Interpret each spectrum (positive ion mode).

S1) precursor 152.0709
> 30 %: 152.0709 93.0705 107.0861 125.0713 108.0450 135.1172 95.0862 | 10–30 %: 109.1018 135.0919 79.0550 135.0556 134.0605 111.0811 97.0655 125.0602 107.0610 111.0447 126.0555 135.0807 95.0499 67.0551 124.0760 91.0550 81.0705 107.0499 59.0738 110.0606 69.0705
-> Ion formula C8H10NO2+; adduct and structure open. Retention time: 8.7 min.
Assigned peaks: 152.0709: C8H10NO2+ (precursor); 134.0605: C8H8NO+; 126.0555: C6H8NO2+; 125.0602: C7H9O2+; 124.0760: C7H10NO+; 111.0447: C6H7O2+; 110.0606: C6H8NO+; 108.0450: C6H6NO+; 107.0499: C7H7O+; 97.0655: C6H9O+; 95.0499: C6H7O+; 93.0705: C7H9+; 91.0550: C7H7+; 81.0705: C6H9+; 79.0550: C6H7+; 69.0705: C5H9+; 67.0551: C5H7+

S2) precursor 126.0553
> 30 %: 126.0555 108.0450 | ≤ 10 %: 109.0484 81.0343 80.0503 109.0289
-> Ion formula C6H8NO2+; adduct and structure open. Likely class: Phenols. May be an in-source fragment. Retention time: 8.5 min.
Assigned peaks: 126.0555: C6H8NO2+ (precursor); 109.0289: C6H5O2+; 108.0450: C6H6NO+; 81.0343: C5H5O+; 80.0503: C5H6N+

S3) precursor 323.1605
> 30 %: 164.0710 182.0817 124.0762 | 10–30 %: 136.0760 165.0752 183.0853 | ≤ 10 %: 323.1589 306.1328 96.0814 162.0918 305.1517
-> Tentative composition C16H23N2O5+. Retention time: 8.8 min.
Assigned peaks: 323.1589: C16H23N2O5+ (precursor); 305.1517: C16H21N2O4+; 182.0817: C9H12NO3+; 164.0710: C9H10NO2+; 162.0918: C10H12NO+; 136.0760: C8H10NO+; 124.0762: C7H10NO+; 96.0814: C6H10N+

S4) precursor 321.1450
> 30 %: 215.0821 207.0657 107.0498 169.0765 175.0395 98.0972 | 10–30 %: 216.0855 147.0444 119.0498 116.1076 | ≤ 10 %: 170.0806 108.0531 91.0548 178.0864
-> Likely formula C16H20N2O5 ([M+H]+, ion C16H21N2O5+). Retention time: 9.2 min.
Assigned peaks: 215.0821: C12H11N2O2+; 207.0657: C11H11O4+; 178.0864: C10H12NO2+; 175.0395: C10H7O3+; 169.0765: C11H9N2+; 147.0444: C9H7O2+; 119.0498: C8H7O+; 116.1076: C6H14NO+; 107.0498: C7H7O+; 98.0972: C6H12N+; 91.0548: C7H7+
Structure candidates, most likely first: COc1cc(C=CC(=O)N2CCC=CC2=O)cc(OC)c1O as [M+NH4]+ (5%); COc1cc(C=CC(=O)N2CCCC2C(N)=O)cc(OC)c1O as [M+H]+ (in silico) (5%); COc1cc(C=CC(=O)NC2CCCNC2=O)cc(OC)c1O as [M+H]+ (in silico) (4%); not listed (86%)

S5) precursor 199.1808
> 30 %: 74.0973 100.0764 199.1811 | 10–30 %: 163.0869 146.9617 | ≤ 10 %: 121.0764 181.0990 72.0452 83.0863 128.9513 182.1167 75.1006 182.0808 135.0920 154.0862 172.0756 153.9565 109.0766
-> Likely formula C11H22N2O ([M+H]+, ion C11H23N2O+). Retention time: 8.5 min.
Assigned peaks: 199.1811: C11H23N2O+ (precursor); 109.0766: C6H9N2+; 100.0764: C5H10NO+; 83.0863: C6H11+; 74.0973: C4H12N+; 72.0452: C3H6NO+
Structure candidates for C11H22N2O [M+H]+, most likely first: 3-cyclohexyl-1,1-diethylurea, CCN(CC)C(=O)NC1CCCCC1 (16%); 3-(cyclopentylmethyl)-1,1-diethylurea, CCN(CC)C(=O)NCC1CCCC1 (5%); not listed (79%)

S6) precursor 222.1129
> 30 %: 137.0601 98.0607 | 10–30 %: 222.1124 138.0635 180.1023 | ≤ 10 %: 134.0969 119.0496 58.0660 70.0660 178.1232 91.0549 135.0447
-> Likely formula C12H15NO3 ([M+H]+, ion C12H16NO3+). Retention time: 8.5 min.
Assigned peaks: 222.1124: C12H16NO3+ (precursor); 180.1023: C10H14NO2+; 178.1232: C11H16NO+; 137.0601: C8H9O2+; 135.0447: C8H7O2+; 134.0969: C9H12N+; 119.0496: C8H7O+; 98.0607: C5H8NO+; 91.0549: C7H7+; 70.0660: C4H8N+; 58.0660: C3H8N+

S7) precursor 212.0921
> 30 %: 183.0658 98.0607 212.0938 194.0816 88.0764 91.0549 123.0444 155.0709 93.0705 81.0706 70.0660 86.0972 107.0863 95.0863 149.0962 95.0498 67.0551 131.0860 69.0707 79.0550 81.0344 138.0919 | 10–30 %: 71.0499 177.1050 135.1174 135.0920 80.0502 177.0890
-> Ion formula C10H14NO4+; adduct and structure open. Retention time: 9.2 min.
Assigned peaks: 212.0938: C10H14NO4+ (precursor); 194.0816: C10H12NO3+; 183.0658: C9H11O4+; 155.0709: C8H11O3+; 138.0919: C8H12NO+; 123.0444: C7H7O2+; 107.0863: C8H11+; 98.0607: C5H8NO+; 95.0863: C7H11+; 95.0498: C6H7O+; 93.0705: C7H9+; 91.0549: C7H7+; 88.0764: C4H10NO+; 81.0706: C6H9+; 81.0344: C5H5O+; 80.0502: C5H6N+; 79.0550: C6H7+; 71.0499: C4H7O+; 70.0660: C4H8N+; 69.0707: C5H9+; 67.0551: C5H7+

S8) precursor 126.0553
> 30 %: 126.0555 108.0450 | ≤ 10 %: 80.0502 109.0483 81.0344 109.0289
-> Ion formula C6H8NO2+; adduct and structure open. Retention time: 9.2 min.
Assigned peaks: 126.0555: C6H8NO2+ (precursor); 109.0289: C6H5O2+; 108.0450: C6H6NO+; 81.0344: C5H5O+; 80.0502: C5H6N+

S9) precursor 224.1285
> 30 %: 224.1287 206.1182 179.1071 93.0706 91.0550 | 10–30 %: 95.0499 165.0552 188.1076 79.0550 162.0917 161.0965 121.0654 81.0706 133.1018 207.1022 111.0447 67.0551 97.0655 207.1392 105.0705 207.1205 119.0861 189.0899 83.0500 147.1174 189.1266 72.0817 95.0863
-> Ion formula C12H18NO3+; adduct and structure open. Retention time: 9.3 min.
Assigned peaks: 224.1287: C12H18NO3+ (precursor); 207.1022: C12H15O3+; 206.1182: C12H16NO2+; 188.1076: C12H14NO+; 179.1071: C11H15O2+; 165.0552: C9H9O3+; 162.0917: C10H12NO+; 161.0965: C11H13O+; 147.1174: C11H15+; 133.1018: C10H13+; 121.0654: C8H9O+; 119.0861: C9H11+; 111.0447: C6H7O2+; 105.0705: C8H9+; 97.0655: C6H9O+; 95.0863: C7H11+; 95.0499: C6H7O+; 93.0706: C7H9+; 91.0550: C7H7+; 83.0500: C5H7O+; 81.0706: C6H9+; 79.0550: C6H7+; 72.0817: C4H10N+; 67.0551: C5H7+

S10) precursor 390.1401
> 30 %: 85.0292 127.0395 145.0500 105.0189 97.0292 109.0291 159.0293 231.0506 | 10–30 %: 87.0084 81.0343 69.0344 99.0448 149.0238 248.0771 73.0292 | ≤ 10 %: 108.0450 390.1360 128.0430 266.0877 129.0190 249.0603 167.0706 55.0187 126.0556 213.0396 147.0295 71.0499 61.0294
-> Likely formula C16H20O10 ([M+NH4]+, ion C16H24NO10+). Retention time: 8.6 min.
Assigned peaks: 266.0877: C9H16NO8+; 248.0771: C9H14NO7+; 231.0506: C9H11O7+; 213.0396: C9H9O6+; 167.0706: C9H11O3+; 159.0293: C6H7O5+; 149.0238: C8H5O3+; 147.0295: C5H7O5+; 145.0500: C6H9O4+; 129.0190: C5H5O4+; 127.0395: C6H7O3+; 109.0291: C6H5O2+; 105.0189: C3H5O4+; 99.0448: C5H7O2+; 97.0292: C5H5O2+; 87.0084: C3H3O3+; 85.0292: C4H5O2+; 81.0343: C5H5O+; 73.0292: C3H5O2+; 71.0499: C4H7O+; 69.0344: C4H5O+; 61.0294: C2H5O2+; 55.0187: C3H3O+

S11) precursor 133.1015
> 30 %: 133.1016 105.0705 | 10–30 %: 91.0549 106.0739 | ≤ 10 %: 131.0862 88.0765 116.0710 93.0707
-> Ion formula C10H13+; adduct and structure open. Retention time: 8.8 min.
Assigned peaks: 133.1016: C10H13+ (precursor); 105.0705: C8H9+; 93.0707: C7H9+; 91.0549: C7H7+

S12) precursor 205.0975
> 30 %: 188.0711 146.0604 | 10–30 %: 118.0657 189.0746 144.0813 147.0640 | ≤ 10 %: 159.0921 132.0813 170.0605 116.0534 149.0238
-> C11H12N2O2, seen as [M+H]+. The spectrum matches Tryptophan, NC(Cc1c[nH]c2ccccc12)C(=O)O (MSI level 2). The isomer O=C(O)CNCc1c[nH]c2ccccc12 fits about as well. Retention time: 9.1 min.
Assigned peaks: 188.0711: C11H10NO2+; 170.0605: C11H8NO+; 159.0921: C10H11N2+; 146.0604: C9H8NO+; 144.0813: C10H10N+; 132.0813: C9H10N+; 118.0657: C8H8N+

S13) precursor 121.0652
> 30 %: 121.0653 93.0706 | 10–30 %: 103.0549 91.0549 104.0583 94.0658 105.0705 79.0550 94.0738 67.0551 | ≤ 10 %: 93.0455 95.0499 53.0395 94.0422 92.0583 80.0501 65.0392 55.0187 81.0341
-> Ion formula C8H9O+; adduct and structure open. Retention time: 8.5 min.
Assigned peaks: 121.0653: C8H9O+ (precursor); 103.0549: C8H7+; 95.0499: C6H7O+; 93.0706: C7H9+; 91.0549: C7H7+; 81.0341: C5H5O+; 79.0550: C6H7+; 67.0551: C5H7+; 65.0392: C5H5+; 55.0187: C3H3O+; 53.0395: C4H5+

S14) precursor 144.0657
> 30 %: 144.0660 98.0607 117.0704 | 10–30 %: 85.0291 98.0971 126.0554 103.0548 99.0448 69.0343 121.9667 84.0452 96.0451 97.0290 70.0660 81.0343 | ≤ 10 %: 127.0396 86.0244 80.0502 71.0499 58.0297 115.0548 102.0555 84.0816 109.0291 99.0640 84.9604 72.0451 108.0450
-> Ion formula C6H10NO3+; adduct and structure open. Retention time: 8.9 min.
Assigned peaks: 144.0660: C6H10NO3+ (precursor); 127.0396: C6H7O3+; 126.0554: C6H8NO2+; 109.0291: C6H5O2+; 108.0450: C6H6NO+; 102.0555: C4H8NO2+; 99.0448: C5H7O2+; 98.0607: C5H8NO+; 97.0290: C5H5O2+; 96.0451: C5H6NO+; 86.0244: C3H4NO2+; 85.0291: C4H5O2+; 84.0452: C4H6NO+; 81.0343: C5H5O+; 80.0502: C5H6N+; 72.0451: C3H6NO+; 71.0499: C4H7O+; 70.0660: C4H8N+; 69.0343: C4H5O+; 58.0297: C2H4NO+

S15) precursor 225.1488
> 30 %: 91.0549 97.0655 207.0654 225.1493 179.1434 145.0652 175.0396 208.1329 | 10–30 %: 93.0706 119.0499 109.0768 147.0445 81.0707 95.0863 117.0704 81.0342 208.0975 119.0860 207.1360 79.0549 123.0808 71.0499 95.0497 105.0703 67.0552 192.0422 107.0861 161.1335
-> Ion formula C13H21O3+; adduct and structure open. Retention time: 9.1 min.
Assigned peaks: 225.1493: C13H21O3+ (precursor); 179.1434: C12H19O+; 161.1335: C12H17+; 145.0652: C10H9O+; 123.0808: C8H11O+; 119.0860: C9H11+; 119.0499: C8H7O+; 117.0704: C9H9+; 107.0861: C8H11+; 105.0703: C8H9+; 97.0655: C6H9O+; 95.0863: C7H11+; 95.0497: C6H7O+; 93.0706: C7H9+; 91.0549: C7H7+; 81.0707: C6H9+; 81.0342: C5H5O+; 79.0549: C6H7+; 71.0499: C4H7O+; 67.0552: C5H7+

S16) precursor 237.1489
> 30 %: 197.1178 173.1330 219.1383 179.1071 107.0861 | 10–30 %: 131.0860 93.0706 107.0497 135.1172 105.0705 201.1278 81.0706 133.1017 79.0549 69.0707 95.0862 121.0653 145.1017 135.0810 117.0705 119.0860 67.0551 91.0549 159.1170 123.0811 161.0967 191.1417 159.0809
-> Likely formula C14H20O3 ([M+H]+, ion C14H21O3+). Retention time: 8.8 min.
Assigned peaks: 219.1383: C14H19O2+; 201.1278: C14H17O+; 197.1178: C11H17O3+; 179.1071: C11H15O2+; 173.1330: C13H17+; 161.0967: C11H13O+; 159.1170: C12H15+; 159.0809: C11H11O+; 145.1017: C11H13+; 135.1172: C10H15+; 135.0810: C9H11O+; 133.1017: C10H13+; 131.0860: C10H11+; 123.0811: C8H11O+; 121.0653: C8H9O+; 119.0860: C9H11+; 117.0705: C9H9+; 107.0861: C8H11+; 107.0497: C7H7O+; 105.0705: C8H9+; 95.0862: C7H11+; 93.0706: C7H9+; 91.0549: C7H7+; 81.0706: C6H9+; 79.0549: C6H7+; 69.0707: C5H9+; 67.0551: C5H7+

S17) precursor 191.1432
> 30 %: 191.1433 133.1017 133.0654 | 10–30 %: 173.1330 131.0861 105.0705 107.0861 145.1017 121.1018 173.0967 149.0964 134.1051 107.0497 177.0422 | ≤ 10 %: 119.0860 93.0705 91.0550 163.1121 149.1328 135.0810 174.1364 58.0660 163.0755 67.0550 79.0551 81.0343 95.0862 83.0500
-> Ion formula C13H19O+; adduct and structure open. Retention time: 8.9 min.
Assigned peaks: 191.1433: C13H19O+ (precursor); 173.1330: C13H17+; 163.1121: C11H15O+; 149.1328: C11H17+; 149.0964: C10H13O+; 145.1017: C11H13+; 135.0810: C9H11O+; 133.1017: C10H13+; 133.0654: C9H9O+; 131.0861: C10H11+; 121.1018: C9H13+; 119.0860: C9H11+; 107.0861: C8H11+; 107.0497: C7H7O+; 105.0705: C8H9+; 95.0862: C7H11+; 93.0705: C7H9+; 91.0550: C7H7+; 83.0500: C5H7O+; 81.0343: C5H5O+; 79.0551: C6H7+; 67.0550: C5H7+

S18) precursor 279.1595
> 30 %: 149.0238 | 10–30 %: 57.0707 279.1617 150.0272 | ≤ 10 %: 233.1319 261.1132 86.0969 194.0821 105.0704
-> Likely formula C16H22O4 ([M+H]+, ion C16H23O4+). Retention time: 9.2 min.
Assigned peaks: 279.1617: C16H23O4+ (precursor); 149.0238: C8H5O3+; 105.0704: C8H9+; 57.0707: C4H9+
Structure candidates for C16H22O4 [M+H]+, most likely first: Dibutyl phthalate, CCCCOC(=O)c1ccccc1C(=O)OCCCC (30%); Diisobutyl phthalate, CC(C)COC(=O)c1ccccc1C(=O)OCC(C)C (9%); not listed (61%)

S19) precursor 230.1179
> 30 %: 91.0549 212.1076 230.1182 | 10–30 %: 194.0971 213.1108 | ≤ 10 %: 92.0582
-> Likely formula C14H15NO2 ([M+H]+, ion C14H16NO2+). Retention time: 8.5 min.
Assigned peaks: 230.1182: C14H16NO2+ (precursor); 212.1076: C14H14NO+; 194.0971: C14H12N+; 91.0549: C7H7+

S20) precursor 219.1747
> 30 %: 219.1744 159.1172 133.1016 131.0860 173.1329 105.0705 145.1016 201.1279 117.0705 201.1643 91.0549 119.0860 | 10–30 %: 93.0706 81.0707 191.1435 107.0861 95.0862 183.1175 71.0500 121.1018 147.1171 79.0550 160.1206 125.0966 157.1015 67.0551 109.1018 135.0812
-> Ion formula C15H23O+; adduct and structure open. Retention time: 9.2 min.
Assigned peaks: 219.1744: C15H23O+ (precursor); 201.1643: C15H21+; 191.1435: C13H19O+; 173.1329: C13H17+; 159.1172: C12H15+; 157.1015: C12H13+; 147.1171: C11H15+; 145.1016: C11H13+; 135.0812: C9H11O+; 133.1016: C10H13+; 131.0860: C10H11+; 125.0966: C8H13O+; 121.1018: C9H13+; 119.0860: C9H11+; 117.0705: C9H9+; 109.1018: C8H13+; 107.0861: C8H11+; 105.0705: C8H9+; 95.0862: C7H11+; 93.0706: C7H9+; 91.0549: C7H7+; 81.0707: C6H9+; 79.0550: C6H7+; 71.0500: C4H7O+; 67.0551: C5H7+

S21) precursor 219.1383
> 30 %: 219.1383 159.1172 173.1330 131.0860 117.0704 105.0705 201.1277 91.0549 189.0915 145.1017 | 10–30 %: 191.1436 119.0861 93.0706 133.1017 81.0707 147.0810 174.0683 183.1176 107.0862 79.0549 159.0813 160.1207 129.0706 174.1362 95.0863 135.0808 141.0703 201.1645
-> Ion formula C14H19O2+; adduct and structure open. Retention time: 9.3 min.
Assigned peaks: 219.1383: C14H19O2+ (precursor); 201.1277: C14H17O+; 191.1436: C13H19O+; 189.0915: C12H13O2+; 183.1176: C14H15+; 173.1330: C13H17+; 159.1172: C12H15+; 159.0813: C11H11O+; 147.0810: C10H11O+; 145.1017: C11H13+; 141.0703: C11H9+; 135.0808: C9H11O+; 133.1017: C10H13+; 131.0860: C10H11+; 129.0706: C10H9+; 119.0861: C9H11+; 117.0704: C9H9+; 107.0862: C8H11+; 105.0705: C8H9+; 95.0863: C7H11+; 93.0706: C7H9+; 91.0549: C7H7+; 81.0707: C6H9+; 79.0549: C6H7+

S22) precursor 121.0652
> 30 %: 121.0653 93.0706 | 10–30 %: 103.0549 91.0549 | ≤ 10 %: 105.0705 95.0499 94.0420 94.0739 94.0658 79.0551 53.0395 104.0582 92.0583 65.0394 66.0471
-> Ion formula C8H9O+; adduct and structure open. Likely class: Benzene and substituted derivatives. Retention time: 9.3 min.
Assigned peaks: 121.0653: C8H9O+ (precursor); 103.0549: C8H7+; 95.0499: C6H7O+; 94.0420: C6H6O+•; 93.0706: C7H9+; 91.0549: C7H7+; 79.0551: C6H7+; 65.0394: C5H5+; 53.0395: C4H5+

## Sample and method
Organism: Cyrtopodium glutiniferum
Acquired on: Q Exactive Plus
Preparation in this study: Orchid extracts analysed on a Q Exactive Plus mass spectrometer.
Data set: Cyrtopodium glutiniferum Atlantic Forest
